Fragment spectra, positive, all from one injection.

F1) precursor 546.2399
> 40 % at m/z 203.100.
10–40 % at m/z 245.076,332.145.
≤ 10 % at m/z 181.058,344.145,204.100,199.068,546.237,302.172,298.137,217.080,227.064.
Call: Likely formula C22H35N5O11 ([M+H]+, ion C22H36N5O11+). (p = 0.93). Eluted at 0.8 min.
Possible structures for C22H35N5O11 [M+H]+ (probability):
CC(C)C(NC(=O)C(CC(=O)O)NC(=O)C(N)CCC(=O)O)C(=O)N1CCCC1C(=O)NC(CO)C(=O)O (in silico) (0.09)
CC(C)C(NC(=O)C(CCC(=O)O)NC(=O)C(N)CC(=O)O)C(=O)N1CCCC1C(=O)NC(CO)C(=O)O (in silico) (0.06)
not listed (0.85)
Assigned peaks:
546.237 = C22H36N5O11+ precursor
344.145 = C14H22N3O7+
332.145 = C13H22N3O7+
245.076 = C9H13N2O6+

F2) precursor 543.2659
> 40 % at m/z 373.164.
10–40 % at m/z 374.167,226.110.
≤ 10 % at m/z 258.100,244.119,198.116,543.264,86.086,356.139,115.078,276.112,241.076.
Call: C33H36FN2O4+ fits the precursor and fragments; [M+H]+ of C33H35FN2O4. Structure not assigned. Eluted at 2.0 min.
Assigned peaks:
543.264 = C33H36FN2O4+ precursor
373.164 = C24H23NO3+•

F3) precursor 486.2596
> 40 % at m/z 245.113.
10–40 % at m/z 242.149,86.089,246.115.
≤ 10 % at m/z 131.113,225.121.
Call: Ion formula C21H36N5O8+; adduct and structure open. (p = 1.00). Eluted at 0.7 min.
Assigned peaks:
245.113 = C10H17N2O5+
242.149 = C11H20N3O3+

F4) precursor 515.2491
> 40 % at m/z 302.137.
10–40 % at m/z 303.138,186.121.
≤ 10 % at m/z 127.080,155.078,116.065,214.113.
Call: Likely formula C21H34N6O9 ([M+H]+, ion C21H35N6O9+). Likely class: Carboxylic acids and derivatives. (p = 0.96). Eluted at 0.7 min.
Possible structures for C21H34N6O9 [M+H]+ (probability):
CC(C)C(NC(=O)C(N)CC(N)=O)C(=O)N1CCCC1C(=O)NCC(=O)NC(CCC(=O)O)C(=O)O (in silico) (0.21)
not listed (0.79)
Assigned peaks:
302.137 = C17H20NO4+

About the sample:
Organism listed for the study: Homo sapiens
MS platform: maXis
Setting: aerobic
Medium: tryptic soy broth
Material: culture supernatant
Method: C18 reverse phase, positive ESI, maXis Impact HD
Strain: Actinomyces gerencseriae F0344
Extract: SPE, 100% methanol elution
Study: HMP cultures full set
Keywords: bacteria, cultures, gut
MassIVE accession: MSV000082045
